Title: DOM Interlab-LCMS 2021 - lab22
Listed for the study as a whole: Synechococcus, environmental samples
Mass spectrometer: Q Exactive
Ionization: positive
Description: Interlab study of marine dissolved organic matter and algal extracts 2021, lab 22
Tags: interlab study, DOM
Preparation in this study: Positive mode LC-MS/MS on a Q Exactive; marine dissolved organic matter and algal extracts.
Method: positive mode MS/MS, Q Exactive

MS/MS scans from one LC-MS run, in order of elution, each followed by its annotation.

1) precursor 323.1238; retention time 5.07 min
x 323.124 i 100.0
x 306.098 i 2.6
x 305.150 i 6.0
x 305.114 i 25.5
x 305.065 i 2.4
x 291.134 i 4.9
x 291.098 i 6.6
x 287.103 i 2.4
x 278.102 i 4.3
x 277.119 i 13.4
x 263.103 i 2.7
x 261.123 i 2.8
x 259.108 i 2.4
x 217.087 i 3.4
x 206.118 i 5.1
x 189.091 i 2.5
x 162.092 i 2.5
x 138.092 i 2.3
Best ion formula, uncertain: C15H19N2O6+.
Annotated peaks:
323.124: precursor
306.098: C15H16NO6+ (loss of NH3)
305.114: C15H17N2O5+ (loss of H2O)
291.098: C14H15N2O5+ (loss of CH4O)
287.103: C15H15N2O4+ (loss of 2 H2O)
278.102: C14H16NO5+ (loss of CH3NO)
277.119: C14H17N2O4+ (loss of CH2O2)
263.103: C13H15N2O4+ (loss of C2H4O2)
261.123: C14H17N2O3+ (loss of CH2O3)
259.108: C14H15N2O3+ (loss of CH2O2 + H2O)
206.118: C12H16NO2+ (loss of C3H3NO4)
189.091: C12H13O2+ (loss of C3H6N2O4)
162.092: C10H12NO+ (loss of C5H7NO5)
138.092: C8H12NO+ (loss of C7H7NO5)

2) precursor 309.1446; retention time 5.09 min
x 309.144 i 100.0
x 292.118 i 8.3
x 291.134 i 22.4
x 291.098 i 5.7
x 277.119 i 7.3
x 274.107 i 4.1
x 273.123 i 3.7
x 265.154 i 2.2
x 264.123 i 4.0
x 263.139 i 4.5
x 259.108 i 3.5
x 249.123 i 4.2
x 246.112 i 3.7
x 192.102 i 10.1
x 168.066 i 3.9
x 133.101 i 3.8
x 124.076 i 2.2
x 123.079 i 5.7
The ion is C15H21N2O5+.
Annotated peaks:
309.144: precursor
292.118: C15H18NO5+ (loss of NH3)
291.134: C15H19N2O4+ (loss of H2O)
277.119: C14H17N2O4+ (loss of CH4O)
274.107: C15H16NO4+ (loss of H2O + NH3)
273.123: C15H17N2O3+ (loss of 2 H2O)
265.154: C14H21N2O3+ (loss of CO2)
264.123: C14H18NO4+ (loss of CH3NO)
263.139: C14H19N2O3+ (loss of CH2O2)
259.108: C14H15N2O3+ (loss of CH6O2)
249.123: C13H17N2O3+ (loss of C2H4O2)
246.112: C14H16NO3+ (loss of CH5NO2)
192.102: C11H14NO2+ (loss of C4H7NO3)
168.066: C8H10NO3+ (loss of C7H11NO2)
133.101: C10H13+ (loss of C5H8N2O5)
124.076: C7H10NO+ (loss of C8H11NO4)

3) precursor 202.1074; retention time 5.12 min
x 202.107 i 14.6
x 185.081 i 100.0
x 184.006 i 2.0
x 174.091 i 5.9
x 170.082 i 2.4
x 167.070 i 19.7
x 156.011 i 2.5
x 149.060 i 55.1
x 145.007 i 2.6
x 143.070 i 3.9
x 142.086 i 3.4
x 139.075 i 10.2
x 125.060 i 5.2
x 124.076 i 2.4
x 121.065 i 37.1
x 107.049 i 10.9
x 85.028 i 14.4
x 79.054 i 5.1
The ion is C9H16NO4+.
Annotated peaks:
202.107: precursor
185.081: C9H13O4+ (loss of NH3)
167.070: C9H11O3+ (loss of H2O + NH3)
149.060: C9H9O2+ (loss of 2 H2O + NH3)
139.075: C8H11O2+ (loss of CH5NO2)
125.060: C7H9O2+ (loss of C2H7NO2)
121.065: C8H9O+ (loss of CH7NO3)
107.049: C7H7O+ (loss of C2H9NO3)
85.028: C4H5O2+ (loss of C5H11NO2)
79.054: C6H7+ (loss of C3H9NO4)

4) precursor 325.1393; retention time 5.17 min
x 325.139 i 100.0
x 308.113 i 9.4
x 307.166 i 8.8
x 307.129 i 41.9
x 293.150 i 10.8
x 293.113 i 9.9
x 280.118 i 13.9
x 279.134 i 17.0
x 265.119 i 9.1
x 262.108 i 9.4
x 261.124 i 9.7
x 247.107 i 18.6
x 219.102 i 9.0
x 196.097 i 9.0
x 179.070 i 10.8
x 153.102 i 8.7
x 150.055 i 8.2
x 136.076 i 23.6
Likely formula C15H20N2O6 ([M+H]+, ion C15H21N2O6+).
Annotated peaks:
325.139: precursor
308.113: C15H18NO6+ (loss of NH3)
307.129: C15H19N2O5+ (loss of H2O)
293.113: C14H17N2O5+ (loss of CH4O)
280.118: C14H18NO5+ (loss of CH3NO)
279.134: C14H19N2O4+ (loss of CH2O2)
265.119: C13H17N2O4+ (loss of C2H4O2)
262.108: C14H16NO4+ (loss of CH5NO2)
261.124: C14H17N2O3+ (loss of CH2O2 + H2O)
247.107: C13H15N2O3+ (loss of C2H6O3)
219.102: C13H15O3+ (loss of C2H6N2O3)
196.097: C10H14NO3+ (loss of C5H7NO3)
179.070: C10H11O3+ (loss of C5H10N2O3)
153.102: C8H13N2O+ (loss of C7H8O5)
150.055: C8H8NO2+ (loss of C7H13NO4)
136.076: C8H10NO+ (loss of C7H11NO5)

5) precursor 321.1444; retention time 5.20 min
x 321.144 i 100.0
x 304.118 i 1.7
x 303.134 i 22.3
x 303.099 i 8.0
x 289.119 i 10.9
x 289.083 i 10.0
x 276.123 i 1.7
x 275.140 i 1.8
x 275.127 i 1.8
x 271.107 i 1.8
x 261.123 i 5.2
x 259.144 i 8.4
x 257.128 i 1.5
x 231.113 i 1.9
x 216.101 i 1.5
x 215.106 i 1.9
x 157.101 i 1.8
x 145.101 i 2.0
The ion is C16H21N2O5+.
Annotated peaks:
321.144: precursor
304.118: C16H18NO5+ (loss of NH3)
303.134: C16H19N2O4+ (loss of H2O)
289.119: C15H17N2O4+ (loss of CH4O)
276.123: C15H18NO4+ (loss of CH3NO)
275.140: C15H19N2O3+ (loss of CH2O2)
271.107: C15H15N2O3+ (loss of CH6O2)
261.123: C14H17N2O3+ (loss of C2H4O2)
259.144: C15H19N2O2+ (loss of CH2O3)
257.128: C15H17N2O2+ (loss of CH2O2 + H2O)
231.113: C13H15N2O2+ (loss of C3H6O3)
216.101: C13H14NO2+ (loss of C3H7NO3)
215.106: C14H15O2+ (loss of C2H6N2O3)
157.101: C12H13+ (loss of C4H8N2O5)
145.101: C11H13+ (loss of C5H8N2O5)

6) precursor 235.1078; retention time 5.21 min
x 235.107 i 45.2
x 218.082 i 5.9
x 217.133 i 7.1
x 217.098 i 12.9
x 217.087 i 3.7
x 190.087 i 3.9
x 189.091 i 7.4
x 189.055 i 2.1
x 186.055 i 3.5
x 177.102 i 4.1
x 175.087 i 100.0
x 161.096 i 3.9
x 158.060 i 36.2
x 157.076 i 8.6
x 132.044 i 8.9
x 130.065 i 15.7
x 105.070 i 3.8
Likely formula C12H14N2O3 ([M+H]+, ion C12H15N2O3+).
Annotated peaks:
235.107: precursor
218.082: C12H12NO3+ (loss of NH3)
217.098: C12H13N2O2+ (loss of H2O)
177.102: C10H13N2O+ (loss of C2H2O2)
175.087: C10H11N2O+ (loss of C2H4O2)
158.060: C10H8NO+ (loss of C2H7NO2)
157.076: C10H9N2+ (loss of C2H6O3)
132.044: C8H6NO+ (loss of C4H9NO2)
130.065: C9H8N+ (loss of C3H7NO3)
Chance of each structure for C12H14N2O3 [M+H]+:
COC(=O)C(N)CC1C(=O)Nc2ccccc21 (in silico), p=0.15
COC(=O)CC1c2ccccc2NC(=O)C1N, p=0.05
COC(=O)C1CC2c3ccccc3NOC2N1, p=0.05
COC(=O)C1CC2(O)c3ccccc3NC2N1, p=0.05
other, p=0.70

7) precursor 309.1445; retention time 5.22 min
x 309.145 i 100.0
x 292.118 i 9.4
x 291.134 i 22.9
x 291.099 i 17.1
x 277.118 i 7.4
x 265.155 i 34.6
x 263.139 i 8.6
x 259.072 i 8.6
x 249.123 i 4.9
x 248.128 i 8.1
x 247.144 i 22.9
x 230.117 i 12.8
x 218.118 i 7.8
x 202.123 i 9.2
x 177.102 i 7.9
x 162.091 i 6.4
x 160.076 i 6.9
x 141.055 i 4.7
The ion is C15H21N2O5+.
Annotated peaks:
309.145: precursor
292.118: C15H18NO5+ (loss of NH3)
291.134: C15H19N2O4+ (loss of H2O)
277.118: C14H17N2O4+ (loss of CH4O)
265.155: C14H21N2O3+ (loss of CO2)
263.139: C14H19N2O3+ (loss of CH2O2)
249.123: C13H17N2O3+ (loss of C2H4O2)
248.128: C14H18NO3+ (loss of CH3NO2)
247.144: C14H19N2O2+ (loss of CH2O3)
230.117: C14H16NO2+ (loss of CH5NO3)
218.118: C13H16NO2+ (loss of C2H5NO3)
202.123: C13H16NO+ (loss of C2H5NO4)
177.102: C10H13N2O+ (loss of C5H8O4)
162.091: C10H12NO+ (loss of C5H9NO4)
160.076: C10H10NO+ (loss of C5H11NO4)
141.055: C7H9O3+ (loss of C8H12N2O2)

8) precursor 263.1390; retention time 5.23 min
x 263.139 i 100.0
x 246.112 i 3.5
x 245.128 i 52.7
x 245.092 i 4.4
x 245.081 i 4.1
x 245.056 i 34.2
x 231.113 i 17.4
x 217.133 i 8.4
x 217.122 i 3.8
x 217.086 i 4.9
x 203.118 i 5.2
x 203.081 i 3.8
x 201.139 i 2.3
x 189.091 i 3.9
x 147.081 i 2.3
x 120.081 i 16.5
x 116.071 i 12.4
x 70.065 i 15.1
The ion is C14H19N2O3+.
Annotated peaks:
263.139: precursor
246.112: C14H16NO3+ (loss of NH3)
245.128: C14H17N2O2+ (loss of H2O)
231.113: C13H15N2O2+ (loss of CH4O)
217.133: C13H17N2O+ (loss of CH2O2)
217.086: C13H13O3+ (loss of CH6N2)
203.118: C12H15N2O+ (loss of C2H4O2)
203.081: C11H11N2O2+ (loss of C3H8O)
201.139: C13H17N2+ (loss of CH2O3)
189.091: C12H13O2+ (loss of C2H6N2O)
147.081: C10H11O+ (loss of C4H8N2O2)
120.081: C8H10N+ (loss of C6H9NO3)
116.071: C5H10NO2+ (loss of C9H9NO)
70.065: C4H8N+ (loss of C10H11NO3)

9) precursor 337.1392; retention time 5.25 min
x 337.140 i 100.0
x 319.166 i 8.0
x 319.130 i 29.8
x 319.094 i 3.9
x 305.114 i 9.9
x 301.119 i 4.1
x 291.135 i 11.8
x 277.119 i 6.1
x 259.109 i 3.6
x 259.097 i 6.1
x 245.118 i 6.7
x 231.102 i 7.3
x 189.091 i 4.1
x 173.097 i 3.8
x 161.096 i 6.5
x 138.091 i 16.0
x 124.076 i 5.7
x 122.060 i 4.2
The ion is C16H21N2O6+.
Annotated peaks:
337.140: precursor
319.130: C16H19N2O5+ (loss of H2O)
305.114: C15H17N2O5+ (loss of CH4O)
301.119: C16H17N2O4+ (loss of 2 H2O)
277.119: C14H17N2O4+ (loss of C2H4O2)
259.109: C14H15N2O3+ (loss of C2H6O3)
259.097: C15H15O4+ (loss of CH6N2O2)
245.118: C15H17O3+ (loss of CH4N2O3)
231.102: C14H15O3+ (loss of C2H6N2O3)
189.091: C12H13O2+ (loss of C4H8N2O4)
173.097: C12H13O+ (loss of C4H8N2O5)
161.096: C11H13O+ (loss of C5H8N2O5)
138.091: C8H12NO+ (loss of C8H9NO5)
124.076: C7H10NO+
122.060: C7H8NO+

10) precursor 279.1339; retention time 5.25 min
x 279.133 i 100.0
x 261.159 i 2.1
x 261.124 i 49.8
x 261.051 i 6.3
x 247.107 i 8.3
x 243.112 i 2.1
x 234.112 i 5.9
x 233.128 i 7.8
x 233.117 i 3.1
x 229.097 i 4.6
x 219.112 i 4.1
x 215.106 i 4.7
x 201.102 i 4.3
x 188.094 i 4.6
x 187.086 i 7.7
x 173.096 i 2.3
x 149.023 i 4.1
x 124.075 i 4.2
Best ion formula, uncertain: C14H19N2O4+. Possibly formed in the source.
Annotated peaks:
279.133: precursor
261.124: C14H17N2O3+ (loss of H2O)
247.107: C13H15N2O3+ (loss of CH4O)
243.112: C14H15N2O2+ (loss of 2 H2O)
234.112: C13H16NO3+ (loss of CH3NO)
233.128: C13H17N2O2+ (loss of CH2O2)
229.097: C13H13N2O2+ (loss of CH6O2)
219.112: C12H15N2O2+ (loss of C2H4O2)
201.102: C12H13N2O+ (loss of C2H6O3)
187.086: C11H11N2O+ (loss of C3H8O3)
173.096: C12H13O+ (loss of C2H6N2O3)
149.023: C8H5O3+ (loss of C6H14N2O)
124.075: C7H10NO+ (loss of C7H9NO3)

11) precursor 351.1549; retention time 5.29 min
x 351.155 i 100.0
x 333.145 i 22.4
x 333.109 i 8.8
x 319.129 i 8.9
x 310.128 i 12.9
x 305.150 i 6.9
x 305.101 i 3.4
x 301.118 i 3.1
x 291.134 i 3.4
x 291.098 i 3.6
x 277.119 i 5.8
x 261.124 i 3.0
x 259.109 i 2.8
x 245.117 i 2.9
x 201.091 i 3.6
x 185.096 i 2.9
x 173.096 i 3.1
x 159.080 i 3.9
The ion is C17H23N2O6+.
Annotated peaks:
351.155: precursor
333.145: C17H21N2O5+ (loss of H2O)
319.129: C16H19N2O5+ (loss of CH4O)
310.128: C15H20NO6+ (loss of C2H3N)
305.150: C16H21N2O4+ (loss of CH2O2)
305.101: C16H17O6+ (loss of CH6N2)
301.118: C16H17N2O4+ (loss of CH6O2)
291.134: C15H19N2O4+ (loss of C2H4O2)
291.098: C14H15N2O5+ (loss of C3H8O)
277.119: C14H17N2O4+ (loss of C3H6O2)
261.124: C14H17N2O3+ (loss of C3H6O3)
259.109: C14H15N2O3+ (loss of C3H8O3)
245.117: C15H17O3+ (loss of C2H6N2O3)
201.091: C13H13O2+ (loss of C4H10N2O4)
185.096: C13H13O+ (loss of C4H10N2O5)
173.096: C12H13O+ (loss of C5H10N2O5)
159.080: C11H11O+ (loss of C6H12N2O5)

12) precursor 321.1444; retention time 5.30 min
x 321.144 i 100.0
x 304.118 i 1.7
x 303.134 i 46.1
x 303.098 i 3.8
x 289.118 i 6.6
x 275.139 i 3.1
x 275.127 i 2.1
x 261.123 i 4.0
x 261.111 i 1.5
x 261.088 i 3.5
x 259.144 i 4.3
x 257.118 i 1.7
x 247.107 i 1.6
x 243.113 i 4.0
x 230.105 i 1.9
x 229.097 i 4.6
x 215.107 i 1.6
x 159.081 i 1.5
Likely formula C16H20N2O5 ([M+H]+, ion C16H21N2O5+).
Annotated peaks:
321.144: precursor
303.134: C16H19N2O4+ (loss of H2O)
289.118: C15H17N2O4+ (loss of CH4O)
275.139: C15H19N2O3+ (loss of CH2O2)
261.123: C14H17N2O3+ (loss of C2H4O2)
261.088: C13H13N2O4+ (loss of C3H8O)
259.144: C15H19N2O2+ (loss of CH2O3)
243.113: C14H15N2O2+ (loss of C2H6O3)
229.097: C13H13N2O2+ (loss of C3H8O3)

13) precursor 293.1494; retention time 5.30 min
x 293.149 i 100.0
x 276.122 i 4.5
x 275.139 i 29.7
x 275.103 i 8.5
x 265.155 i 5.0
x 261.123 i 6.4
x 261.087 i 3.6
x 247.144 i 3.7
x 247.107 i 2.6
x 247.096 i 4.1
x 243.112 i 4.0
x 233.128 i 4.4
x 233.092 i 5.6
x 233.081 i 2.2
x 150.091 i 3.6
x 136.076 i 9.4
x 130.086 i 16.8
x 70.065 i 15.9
Best ion formula, uncertain: C15H21N2O4+. Possibly formed in the source.
Annotated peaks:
293.149: precursor
276.122: C15H18NO4+ (loss of NH3)
275.139: C15H19N2O3+ (loss of H2O)
265.155: C14H21N2O3+ (loss of CO)
261.123: C14H17N2O3+ (loss of CH4O)
247.144: C14H19N2O2+ (loss of CH2O2)
247.107: C13H15N2O3+ (loss of C2H6O)
247.096: C14H15O4+ (loss of CH6N2)
243.112: C14H15N2O2+ (loss of CH6O2)
233.128: C13H17N2O2+ (loss of C2H4O2)
233.092: C12H13N2O3+ (loss of C3H8O)
233.081: C13H13O4+ (loss of C2H8N2)
150.091: C9H12NO+ (loss of C6H9NO3)
136.076: C8H10NO+ (loss of C7H11NO3)
130.086: C6H12NO2+ (loss of C9H9NO2)
70.065: C4H8N+

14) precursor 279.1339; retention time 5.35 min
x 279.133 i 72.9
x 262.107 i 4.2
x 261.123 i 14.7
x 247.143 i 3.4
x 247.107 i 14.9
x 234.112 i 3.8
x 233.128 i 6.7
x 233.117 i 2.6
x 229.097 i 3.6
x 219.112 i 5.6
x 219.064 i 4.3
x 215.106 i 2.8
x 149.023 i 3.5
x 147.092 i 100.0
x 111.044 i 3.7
The ion is C14H19N2O4+. Possibly formed in the source.
Annotated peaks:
279.133: precursor
262.107: C14H16NO4+ (loss of NH3)
261.123: C14H17N2O3+ (loss of H2O)
247.107: C13H15N2O3+ (loss of CH4O)
233.128: C13H17N2O2+ (loss of CH2O2)
219.112: C12H15N2O2+ (loss of C2H4O2)
219.064: C12H11O4+ (loss of C2H8N2)
147.092: C9H11N2+ (loss of C5H8O4)

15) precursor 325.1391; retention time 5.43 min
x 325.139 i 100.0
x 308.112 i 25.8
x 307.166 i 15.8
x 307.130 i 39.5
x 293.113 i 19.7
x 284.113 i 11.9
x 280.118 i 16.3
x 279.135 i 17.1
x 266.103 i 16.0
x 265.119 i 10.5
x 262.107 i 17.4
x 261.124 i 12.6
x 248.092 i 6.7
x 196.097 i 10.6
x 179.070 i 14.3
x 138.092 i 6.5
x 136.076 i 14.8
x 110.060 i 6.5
The ion is C15H21N2O6+.
Annotated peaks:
325.139: precursor
308.112: C15H18NO6+ (loss of NH3)
307.130: C15H19N2O5+ (loss of H2O)
293.113: C14H17N2O5+ (loss of CH4O)
284.113: C13H18NO6+ (loss of C2H3N)
280.118: C14H18NO5+ (loss of CH3NO)
279.135: C14H19N2O4+ (loss of CH2O2)
266.103: C13H16NO5+ (loss of C2H5NO)
265.119: C13H17N2O4+ (loss of C2H4O2)
262.107: C14H16NO4+ (loss of CH5NO2)
261.124: C14H17N2O3+ (loss of CH2O2 + H2O)
248.092: C13H14NO4+ (loss of C2H7NO2)
196.097: C10H14NO3+ (loss of C5H7NO3)
179.070: C10H11O3+ (loss of C5H10N2O3)
138.092: C8H12NO+ (loss of C7H9NO5)
136.076: C8H10NO+ (loss of C7H11NO5)
110.060: C6H8NO+

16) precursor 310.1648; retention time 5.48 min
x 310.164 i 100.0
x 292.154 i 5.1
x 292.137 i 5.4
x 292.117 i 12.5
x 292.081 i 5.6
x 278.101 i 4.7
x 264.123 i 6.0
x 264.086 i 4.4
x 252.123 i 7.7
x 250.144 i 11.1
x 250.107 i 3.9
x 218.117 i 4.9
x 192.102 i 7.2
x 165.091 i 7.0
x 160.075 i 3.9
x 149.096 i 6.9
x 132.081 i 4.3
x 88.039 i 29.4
The ion is C16H24NO5+.
Annotated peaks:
310.164: precursor
292.154: C16H22NO4+ (loss of H2O)
264.123: C14H18NO4+ (loss of C2H6O)
252.123: C13H18NO4+ (loss of C3H6O)
250.144: C14H20NO3+ (loss of C2H4O2)
250.107: C13H16NO4+ (loss of C3H8O)
218.117: C13H16NO2+ (loss of C3H8O3)
192.102: C11H14NO2+ (loss of C5H10O3)
165.091: C10H13O2+ (loss of C6H11NO3)
160.075: C10H10NO+ (loss of C6H14O4)
149.096: C10H13O+ (loss of C6H11NO4)
132.081: C9H10N+ (loss of C7H14O5)
88.039: C3H6NO2+

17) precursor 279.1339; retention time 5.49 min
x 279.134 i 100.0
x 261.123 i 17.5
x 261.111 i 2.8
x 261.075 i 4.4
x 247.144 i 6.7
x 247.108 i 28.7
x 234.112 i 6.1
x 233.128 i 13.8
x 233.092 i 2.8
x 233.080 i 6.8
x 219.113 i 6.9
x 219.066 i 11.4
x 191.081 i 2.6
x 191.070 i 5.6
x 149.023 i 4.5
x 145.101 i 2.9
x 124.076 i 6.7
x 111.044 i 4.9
Best ion formula, uncertain: C14H19N2O4+. Possibly formed in the source.
Annotated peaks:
279.134: precursor
261.123: C14H17N2O3+ (loss of H2O)
247.108: C13H15N2O3+ (loss of CH4O)
234.112: C13H16NO3+ (loss of CH3NO)
233.128: C13H17N2O2+ (loss of CH2O2)
233.092: C12H13N2O3+ (loss of C2H6O)
233.080: C13H13O4+ (loss of CH6N2)
219.113: C12H15N2O2+ (loss of C2H4O2)
219.066: C12H11O4+ (loss of C2H8N2)
191.081: C10H11N2O2+ (loss of C4H8O2)
191.070: C11H11O3+ (loss of C3H8N2O)
149.023: C8H5O3+ (loss of C6H14N2O)
145.101: C11H13+ (loss of C3H6N2O4)
124.076: C7H10NO+ (loss of C7H9NO3)
111.044: C6H7O2+ (loss of C8H12N2O2)

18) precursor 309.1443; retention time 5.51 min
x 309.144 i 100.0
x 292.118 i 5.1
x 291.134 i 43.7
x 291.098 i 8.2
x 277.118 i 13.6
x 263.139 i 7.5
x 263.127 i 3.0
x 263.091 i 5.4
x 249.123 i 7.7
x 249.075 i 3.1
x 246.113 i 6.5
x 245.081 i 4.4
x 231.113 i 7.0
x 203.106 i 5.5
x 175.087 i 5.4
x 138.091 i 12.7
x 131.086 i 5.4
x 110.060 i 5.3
Best ion formula, uncertain: C15H21N2O5+.
Annotated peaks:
309.144: precursor
292.118: C15H18NO5+ (loss of NH3)
291.134: C15H19N2O4+ (loss of H2O)
277.118: C14H17N2O4+ (loss of CH4O)
263.139: C14H19N2O3+ (loss of CH2O2)
263.091: C14H15O5+ (loss of CH6N2)
249.123: C13H17N2O3+ (loss of C2H4O2)
249.075: C13H13O5+ (loss of C2H8N2)
246.113: C14H16NO3+ (loss of CH5NO2)
245.081: C14H13O4+ (loss of CH8N2O)
231.113: C13H15N2O2+ (loss of C2H6O3)
203.106: C13H15O2+ (loss of C2H6N2O3)
175.087: C10H11N2O+ (loss of C5H10O4)
138.091: C8H12NO+ (loss of C7H9NO4)
131.086: C10H11+ (loss of C5H10N2O5)
110.060: C6H8NO+ (loss of C9H13NO4)

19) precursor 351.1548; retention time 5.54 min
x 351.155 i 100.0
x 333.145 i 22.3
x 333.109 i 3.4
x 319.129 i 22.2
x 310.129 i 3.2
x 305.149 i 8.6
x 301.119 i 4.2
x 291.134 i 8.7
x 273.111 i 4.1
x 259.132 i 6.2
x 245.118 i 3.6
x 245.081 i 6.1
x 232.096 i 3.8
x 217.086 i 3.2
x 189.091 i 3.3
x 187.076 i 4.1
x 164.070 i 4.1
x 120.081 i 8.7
The ion is C17H23N2O6+.
Annotated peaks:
351.155: precursor
333.145: C17H21N2O5+ (loss of H2O)
319.129: C16H19N2O5+ (loss of CH4O)
310.129: C15H20NO6+ (loss of C2H3N)
305.149: C16H21N2O4+ (loss of CH2O2)
301.119: C16H17N2O4+ (loss of CH6O2)
291.134: C15H19N2O4+ (loss of C2H4O2)
273.111: C16H17O4+ (loss of CH6N2O2)
245.118: C15H17O3+ (loss of C2H6N2O3)
245.081: C14H13O4+ (loss of C3H10N2O2)
232.096: C13H14NO3+ (loss of C4H9NO3)
217.086: C13H13O3+ (loss of C4H10N2O3)
189.091: C12H13O2+ (loss of C5H10N2O4)
187.076: C12H11O2+ (loss of C5H12N2O4)
164.070: C9H10NO2+ (loss of C8H13NO4)
120.081: C8H10N+

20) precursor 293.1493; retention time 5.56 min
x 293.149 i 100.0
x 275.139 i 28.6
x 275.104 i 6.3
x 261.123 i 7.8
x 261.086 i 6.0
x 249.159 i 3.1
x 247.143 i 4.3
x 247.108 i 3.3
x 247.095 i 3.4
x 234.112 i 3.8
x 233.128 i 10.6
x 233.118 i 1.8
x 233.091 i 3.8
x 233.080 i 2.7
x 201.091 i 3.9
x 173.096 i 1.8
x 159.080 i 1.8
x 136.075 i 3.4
The ion is C15H21N2O4+.
Annotated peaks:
293.149: precursor
275.139: C15H19N2O3+ (loss of H2O)
261.123: C14H17N2O3+ (loss of CH4O)
249.159: C14H21N2O2+ (loss of CO2)
247.143: C14H19N2O2+ (loss of CH2O2)
247.108: C13H15N2O3+ (loss of C2H6O)
234.112: C13H16NO3+ (loss of C2H5NO)
233.128: C13H17N2O2+ (loss of C2H4O2)
233.118: C14H17O3+ (loss of CH4N2O)
233.091: C12H13N2O3+ (loss of C3H8O)
233.080: C13H13O4+ (loss of C2H8N2)
201.091: C13H13O2+ (loss of C2H8N2O2)
173.096: C12H13O+ (loss of C3H8N2O3)
159.080: C11H11O+ (loss of C4H10N2O3)
136.075: C8H10NO+ (loss of C7H11NO3)

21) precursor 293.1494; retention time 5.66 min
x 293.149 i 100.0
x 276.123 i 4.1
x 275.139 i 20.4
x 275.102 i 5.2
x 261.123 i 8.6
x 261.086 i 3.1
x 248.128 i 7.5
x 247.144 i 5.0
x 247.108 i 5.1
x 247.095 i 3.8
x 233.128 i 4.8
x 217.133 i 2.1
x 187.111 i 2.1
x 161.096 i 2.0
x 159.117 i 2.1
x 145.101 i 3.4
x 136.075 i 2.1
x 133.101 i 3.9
The ion is C15H21N2O4+.
Annotated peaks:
293.149: precursor
276.123: C15H18NO4+ (loss of NH3)
275.139: C15H19N2O3+ (loss of H2O)
261.123: C14H17N2O3+ (loss of CH4O)
248.128: C14H18NO3+ (loss of CH3NO)
247.144: C14H19N2O2+ (loss of CH2O2)
247.108: C13H15N2O3+ (loss of C2H6O)
233.128: C13H17N2O2+ (loss of C2H4O2)
217.133: C13H17N2O+ (loss of C2H4O3)
187.111: C13H15O+ (loss of C2H6N2O3)
161.096: C11H13O+ (loss of C4H8N2O3)
159.117: C12H15+ (loss of C3H6N2O4)
145.101: C11H13+ (loss of C4H8N2O4)
136.075: C8H10NO+ (loss of C7H11NO3)
133.101: C10H13+ (loss of C5H8N2O4)

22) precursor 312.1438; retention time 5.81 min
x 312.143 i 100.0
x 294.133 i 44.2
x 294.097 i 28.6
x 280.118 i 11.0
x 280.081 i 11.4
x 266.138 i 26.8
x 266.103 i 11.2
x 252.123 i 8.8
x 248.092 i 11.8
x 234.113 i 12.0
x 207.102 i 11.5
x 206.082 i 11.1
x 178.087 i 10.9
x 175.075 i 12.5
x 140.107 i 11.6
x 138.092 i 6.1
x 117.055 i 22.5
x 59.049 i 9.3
Likely formula C15H21NO6 ([M+H]+, ion C15H22NO6+).
Annotated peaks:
312.143: precursor
294.133: C15H20NO5+ (loss of H2O)
280.118: C14H18NO5+ (loss of CH4O)
266.138: C14H20NO4+ (loss of CH2O2)
266.103: C13H16NO5+ (loss of C2H6O)
252.123: C13H18NO4+ (loss of C2H4O2)
248.092: C13H14NO4+ (loss of C2H8O2)
234.113: C13H16NO3+ (loss of C2H6O3)
207.102: C12H15O3+ (loss of C3H7NO3)
206.082: C11H12NO3+ (loss of C4H10O3)
178.087: C10H12NO2+ (loss of C5H10O4)
175.075: C11H11O2+ (loss of C4H11NO4)
140.107: C8H14NO+ (loss of C7H8O5)
138.092: C8H12NO+ (loss of C7H10O5)
117.055: C5H9O3+ (loss of C10H13NO3)
59.049: C3H7O+
Chance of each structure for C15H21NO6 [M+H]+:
Domoic acid, CC(=CC=CC(C)C(=O)O)C1CNC(C(=O)O)C1CC(=O)O, p=0.24
other, p=0.76

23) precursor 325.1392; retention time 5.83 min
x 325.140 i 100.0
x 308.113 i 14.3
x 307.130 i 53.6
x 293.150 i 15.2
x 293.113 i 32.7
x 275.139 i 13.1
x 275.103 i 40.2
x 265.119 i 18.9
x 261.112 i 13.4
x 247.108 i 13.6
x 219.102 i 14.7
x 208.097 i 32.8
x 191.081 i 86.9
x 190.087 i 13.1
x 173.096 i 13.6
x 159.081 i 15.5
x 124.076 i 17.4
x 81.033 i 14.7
The ion is C15H21N2O6+.
Annotated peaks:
325.140: precursor
308.113: C15H18NO6+ (loss of NH3)
293.113: C14H17N2O5+ (loss of CH4O)
275.103: C14H15N2O4+ (loss of CH6O2)
265.119: C13H17N2O4+ (loss of C2H4O2)
247.108: C13H15N2O3+ (loss of C2H6O3)
219.102: C13H15O3+ (loss of C2H6N2O3)
208.097: C11H14NO3+ (loss of C4H7NO3)
191.081: C10H11N2O2+ (loss of C5H10O4)
190.087: C11H12NO2+ (loss of C4H9NO4)
173.096: C12H13O+ (loss of C3H8N2O5)
159.081: C11H11O+ (loss of C4H10N2O5)
124.076: C7H10NO+
81.033: C5H5O+

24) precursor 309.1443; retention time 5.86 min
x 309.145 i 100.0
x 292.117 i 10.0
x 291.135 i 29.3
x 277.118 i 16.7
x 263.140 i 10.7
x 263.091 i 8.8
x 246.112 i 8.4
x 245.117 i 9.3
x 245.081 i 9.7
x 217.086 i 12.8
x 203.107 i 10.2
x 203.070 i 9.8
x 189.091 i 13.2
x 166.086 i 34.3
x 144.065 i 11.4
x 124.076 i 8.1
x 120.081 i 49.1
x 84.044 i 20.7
Likely formula C15H20N2O5 ([M+H]+, ion C15H21N2O5+).
Annotated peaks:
309.145: precursor
292.117: C15H18NO5+ (loss of NH3)
277.118: C14H17N2O4+ (loss of CH4O)
263.140: C14H19N2O3+ (loss of CH2O2)
263.091: C14H15O5+ (loss of CH6N2)
246.112: C14H16NO3+ (loss of CH5NO2)
245.081: C14H13O4+ (loss of CH8N2O)
217.086: C13H13O3+ (loss of C2H8N2O2)
203.107: C13H15O2+ (loss of C2H6N2O3)
203.070: C12H11O3+ (loss of C3H10N2O2)
189.091: C12H13O2+ (loss of C3H8N2O3)
166.086: C9H12NO2+ (loss of C6H9NO3)
144.065: C6H10NO3+ (loss of C9H11NO2)
124.076: C7H10NO+ (loss of C8H11NO4)
120.081: C8H10N+ (loss of C7H11NO5)
84.044: C4H6NO+

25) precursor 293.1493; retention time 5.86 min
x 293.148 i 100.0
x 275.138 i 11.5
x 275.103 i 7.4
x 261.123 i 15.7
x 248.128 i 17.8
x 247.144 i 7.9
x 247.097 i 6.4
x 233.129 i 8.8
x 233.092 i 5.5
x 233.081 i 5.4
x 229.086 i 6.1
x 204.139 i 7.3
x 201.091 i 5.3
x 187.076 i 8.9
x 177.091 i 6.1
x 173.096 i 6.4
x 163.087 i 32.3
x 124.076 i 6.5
The ion is C15H21N2O4+.
Annotated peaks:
293.148: precursor
275.138: C15H19N2O3+ (loss of H2O)
261.123: C14H17N2O3+ (loss of CH4O)
248.128: C14H18NO3+ (loss of CH3NO)
247.144: C14H19N2O2+ (loss of CH2O2)
247.097: C14H15O4+ (loss of CH6N2)
233.129: C13H17N2O2+ (loss of C2H4O2)
233.092: C12H13N2O3+ (loss of C3H8O)
233.081: C13H13O4+ (loss of C2H8N2)
229.086: C14H13O3+ (loss of CH8N2O)
204.139: C13H18NO+ (loss of C2H3NO3)
201.091: C13H13O2+ (loss of C2H8N2O2)
187.076: C12H11O2+ (loss of C3H10N2O2)
177.091: C11H13O2+ (loss of C4H8N2O2)
173.096: C12H13O+ (loss of C3H8N2O3)
163.087: C9H11N2O+ (loss of C6H10O3)
124.076: C7H10NO+ (loss of C8H11NO3)

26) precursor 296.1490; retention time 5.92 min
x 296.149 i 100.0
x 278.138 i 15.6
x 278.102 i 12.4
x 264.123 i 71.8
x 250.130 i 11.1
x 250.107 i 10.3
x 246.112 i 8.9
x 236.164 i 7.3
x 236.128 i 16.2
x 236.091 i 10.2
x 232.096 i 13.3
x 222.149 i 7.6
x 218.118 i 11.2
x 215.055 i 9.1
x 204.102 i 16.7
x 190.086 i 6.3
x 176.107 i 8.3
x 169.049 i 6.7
Likely formula C15H21NO5 ([M+H]+, ion C15H22NO5+).
Annotated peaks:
296.149: precursor
264.123: C14H18NO4+ (loss of CH4O)
250.107: C13H16NO4+ (loss of C2H6O)
246.112: C14H16NO3+ (loss of CH6O2)
236.128: C13H18NO3+ (loss of C2H4O2)
236.091: C12H14NO4+ (loss of C3H8O)
232.096: C13H14NO3+ (loss of C2H8O2)
222.149: C13H20NO2+ (loss of C2H2O3)
218.118: C13H16NO2+ (loss of C2H6O3)
204.102: C12H14NO2+ (loss of C3H8O3)
190.086: C11H12NO2+ (loss of C4H10O3)
176.107: C11H14NO+ (loss of C4H8O4)
169.049: C8H9O4+ (loss of C7H13NO)

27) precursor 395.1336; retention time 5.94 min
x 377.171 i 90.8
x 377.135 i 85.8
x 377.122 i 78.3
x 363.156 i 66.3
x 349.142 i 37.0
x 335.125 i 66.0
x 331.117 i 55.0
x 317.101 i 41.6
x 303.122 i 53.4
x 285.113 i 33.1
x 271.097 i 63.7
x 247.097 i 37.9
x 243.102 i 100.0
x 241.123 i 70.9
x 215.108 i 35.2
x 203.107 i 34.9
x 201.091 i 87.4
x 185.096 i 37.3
Likely formula C19H22O9 ([M+H]+, ion C19H23O9+).
Annotated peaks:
377.122: C19H21O8+ (loss of H2O)
331.117: C18H19O6+ (loss of CH2O2 + H2O)
317.101: C17H17O6+ (loss of C2H6O3)
303.122: C17H19O5+ (loss of C2H4O4)
285.113: C17H17O4+ (loss of C2H6O5)
271.097: C16H15O4+ (loss of C3H8O5)
247.097: C14H15O4+ (loss of C5H8O5)
243.102: C15H15O3+ (loss of C4H8O6)
241.123: C16H17O2+ (loss of C3H6O7)
215.108: C14H15O2+ (loss of C5H8O7)
203.107: C13H15O2+ (loss of C6H8O7)
201.091: C13H13O2+ (loss of C6H10O7)
185.096: C13H13O+

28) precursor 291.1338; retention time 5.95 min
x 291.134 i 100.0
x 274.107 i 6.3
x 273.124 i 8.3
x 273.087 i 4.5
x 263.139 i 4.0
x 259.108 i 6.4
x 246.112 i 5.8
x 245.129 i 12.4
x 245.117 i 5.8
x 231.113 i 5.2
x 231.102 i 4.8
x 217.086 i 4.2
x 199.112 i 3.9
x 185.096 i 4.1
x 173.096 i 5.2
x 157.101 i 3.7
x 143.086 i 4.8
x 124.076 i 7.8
The ion is C15H19N2O4+.
Annotated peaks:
291.134: precursor
274.107: C15H16NO4+ (loss of NH3)
273.124: C15H17N2O3+ (loss of H2O)
263.139: C14H19N2O3+ (loss of CO)
259.108: C14H15N2O3+ (loss of CH4O)
246.112: C14H16NO3+ (loss of CH3NO)
245.129: C14H17N2O2+ (loss of CH2O2)
231.113: C13H15N2O2+ (loss of C2H4O2)
231.102: C14H15O3+ (loss of CH4N2O)
217.086: C13H13O3+ (loss of C2H6N2O)
199.112: C14H15O+ (loss of CH4N2O3)
185.096: C13H13O+ (loss of C2H6N2O3)
173.096: C12H13O+ (loss of C3H6N2O3)
157.101: C12H13+ (loss of C3H6N2O4)
143.086: C11H11+ (loss of C4H8N2O4)
124.076: C7H10NO+ (loss of C8H9NO3)

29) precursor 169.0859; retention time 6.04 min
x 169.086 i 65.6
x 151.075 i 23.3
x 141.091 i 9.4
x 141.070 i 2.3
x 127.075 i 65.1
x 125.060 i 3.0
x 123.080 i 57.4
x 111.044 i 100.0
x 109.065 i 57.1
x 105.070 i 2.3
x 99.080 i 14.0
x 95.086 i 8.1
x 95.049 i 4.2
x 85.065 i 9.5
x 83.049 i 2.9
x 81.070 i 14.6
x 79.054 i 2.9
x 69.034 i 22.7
The ion is C9H13O3+.
Annotated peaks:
169.086: precursor
151.075: C9H11O2+ (loss of H2O)
141.091: C8H13O2+ (loss of CO)
127.075: C7H11O2+ (loss of C2H2O)
123.080: C8H11O+ (loss of CH2O2)
111.044: C6H7O2+ (loss of C3H6O)
109.065: C7H9O+ (loss of C2H4O2)
99.080: C6H11O+ (loss of C3H2O2)
95.086: C7H11+ (loss of C2H2O3)
95.049: C6H7O+ (loss of C3H6O2)
85.065: C5H9O+ (loss of C4H4O2)
81.070: C6H9+ (loss of C3H4O3)
69.034: C4H5O+ (loss of C5H8O2)
Chance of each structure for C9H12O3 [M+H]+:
3-methyl-2-(3-oxobutyl)-2H-furan-5-one, CC(=O)CCC1OC(=O)C=C1C, p=0.18
Epoxyoxophorone, CC1(C)CC(=O)C2OC2(C)C1=O, p=0.04
2-(3-oxobutyl)cyclopentane-1,3-dione, CC(=O)CCC1C(=O)CCC1=O, p=0.03
CC(=O)CCC1=C(C)COC1=O (in silico), p=0.03
other, p=0.72
